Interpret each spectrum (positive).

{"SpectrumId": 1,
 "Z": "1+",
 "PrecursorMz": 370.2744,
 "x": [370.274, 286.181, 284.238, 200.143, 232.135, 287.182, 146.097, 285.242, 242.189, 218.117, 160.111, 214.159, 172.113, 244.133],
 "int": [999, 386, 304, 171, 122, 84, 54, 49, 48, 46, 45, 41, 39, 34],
 "assignment": ["C24H36NO2+ precursor", "C18H24NO2+ (loss of C6H12)", "C20H30N+ (loss of C4H6O2)", "C14H18N+ (loss of C10H18O2)", "", "", "C10H12N+", "", "", "C13H16NO2+ (loss of C11H20)", "", "C15H20N+ (loss of C9H16O2)", "C12H14N+ (loss of C12H22O2)", "C15H18NO2+ (loss of C9H18)"]}
-> The ion is C24H36NO2+. (p = 0.99). RT 357 s.

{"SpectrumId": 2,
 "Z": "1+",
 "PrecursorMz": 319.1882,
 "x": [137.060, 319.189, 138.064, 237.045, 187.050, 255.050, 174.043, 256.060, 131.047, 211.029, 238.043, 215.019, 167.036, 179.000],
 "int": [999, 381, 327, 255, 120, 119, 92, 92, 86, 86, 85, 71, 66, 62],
 "assignment": ["", "C17H28NaO4+ precursor", "", "", "", "", "", "", "C7H8NaO+ (loss of C10H20O3)", "", "", "", "", ""]}
-> Ion C17H28NaO4+, likely [M+Na]+ of C17H28O4; structure open. This ion alone may not settle the call. (p = 0.93). RT 336 s.

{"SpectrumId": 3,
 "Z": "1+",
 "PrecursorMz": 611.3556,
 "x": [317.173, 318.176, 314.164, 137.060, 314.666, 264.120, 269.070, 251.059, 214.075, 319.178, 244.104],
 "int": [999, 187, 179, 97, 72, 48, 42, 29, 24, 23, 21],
 "assignment": ["C17H26NaO4+", "", "", "", "", "", "", "", "", "", ""]}
-> The ion is C34H52NaO8+. Likely class: Phenols. (p = 1.00). RT 345 s.

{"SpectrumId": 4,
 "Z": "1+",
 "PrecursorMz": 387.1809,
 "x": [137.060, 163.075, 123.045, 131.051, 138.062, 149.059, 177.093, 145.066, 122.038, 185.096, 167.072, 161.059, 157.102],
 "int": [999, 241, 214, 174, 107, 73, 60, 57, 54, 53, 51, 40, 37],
 "assignment": ["", "C10H11O2+", "C7H7O2+", "", "", "", "", "C10H9O+", "", "C13H13O+", "", "", ""]}
-> The ion is C22H27O6+. (p = 1.00). RT 334 s.
Chance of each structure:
  0.09 COc1cc(CCC(C=CCCc2ccc(O)c(O)c2)OC(C)=O)ccc1O as [M+H]+ (in silico)
  0.03 COc1cc(CCC(CC(O)CCc2ccc(O)c(O)c2)OC(C)=O)ccc1O as [M+H-H2O]+ (in silico)
  0.88 none of these

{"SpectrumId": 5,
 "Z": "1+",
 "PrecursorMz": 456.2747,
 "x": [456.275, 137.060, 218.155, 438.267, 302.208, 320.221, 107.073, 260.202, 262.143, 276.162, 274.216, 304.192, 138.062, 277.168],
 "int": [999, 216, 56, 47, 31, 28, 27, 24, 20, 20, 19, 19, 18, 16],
 "assignment": ["C27H38NO5+ precursor", "", "C14H20NO+", "", "", "", "C7H9N+•", "C17H26NO+ (loss of C10H12O4)", "", "", "", "C18H26NO3+ (loss of C9H12O2)", "", ""]}
-> The ion is C27H38NO5+. (p = 0.97). RT 333 s.

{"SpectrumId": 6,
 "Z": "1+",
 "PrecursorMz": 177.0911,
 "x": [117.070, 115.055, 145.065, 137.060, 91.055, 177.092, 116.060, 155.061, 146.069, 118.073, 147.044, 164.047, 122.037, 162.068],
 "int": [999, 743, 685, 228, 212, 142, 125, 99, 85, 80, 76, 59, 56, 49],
 "assignment": ["C9H9+ (loss of C2H4O2)", "C9H7+ (loss of C2H6O2)", "C10H9O+ (loss of CH4O)", "", "C7H7+ (loss of C4H6O2)", "C11H13O2+ precursor", "", "", "", "", "C9H7O2+ (loss of C2H6)", "", "", ""]}
-> The ion is C11H13O2+. (p = 1.00). RT 343 s.

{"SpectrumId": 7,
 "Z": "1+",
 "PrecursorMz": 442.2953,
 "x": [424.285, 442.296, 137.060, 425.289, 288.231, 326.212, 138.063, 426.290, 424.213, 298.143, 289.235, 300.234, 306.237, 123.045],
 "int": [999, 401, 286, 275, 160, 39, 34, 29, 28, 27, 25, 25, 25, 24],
 "assignment": ["C27H38NO3+ (loss of H2O)", "C27H40NO4+ precursor", "", "", "", "", "", "", "", "", "", "", "", ""]}
-> The ion is C27H40NO4+. (p = 0.90). RT 358 s.

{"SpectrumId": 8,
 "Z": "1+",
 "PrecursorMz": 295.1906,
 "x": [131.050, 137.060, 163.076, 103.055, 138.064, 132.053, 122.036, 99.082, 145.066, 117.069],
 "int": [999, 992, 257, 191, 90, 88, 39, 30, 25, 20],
 "assignment": ["C9H7O+ (loss of C8H20O3)", "", "C10H11O2+ (loss of C7H16O2)", "C8H7+ (loss of C9H20O4)", "", "", "", "", "", ""]}
-> Ion C17H27O4+, likely [M+H]+ of C17H26O4; structure open. (p = 0.99). RT 342 s.
Chance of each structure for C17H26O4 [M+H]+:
  0.19 3-hydroxy-1-(4-hydroxy-3-methoxyphenyl)decan-5-one, CCCCCC(=O)CC(O)CCc1ccc(O)c(OC)c1 (in silico)
  0.81 none of these

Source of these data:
Source given for the study: food metagenome
MS platform: maXis
Study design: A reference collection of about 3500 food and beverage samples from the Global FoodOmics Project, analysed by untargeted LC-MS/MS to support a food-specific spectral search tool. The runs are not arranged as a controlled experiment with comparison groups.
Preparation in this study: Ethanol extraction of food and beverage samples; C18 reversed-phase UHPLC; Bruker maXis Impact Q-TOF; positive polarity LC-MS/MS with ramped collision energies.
Extract: ethanol
Method: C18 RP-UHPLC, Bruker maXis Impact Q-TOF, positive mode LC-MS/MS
Material: food and beverage
Study: Global Foodomics dataset 3500
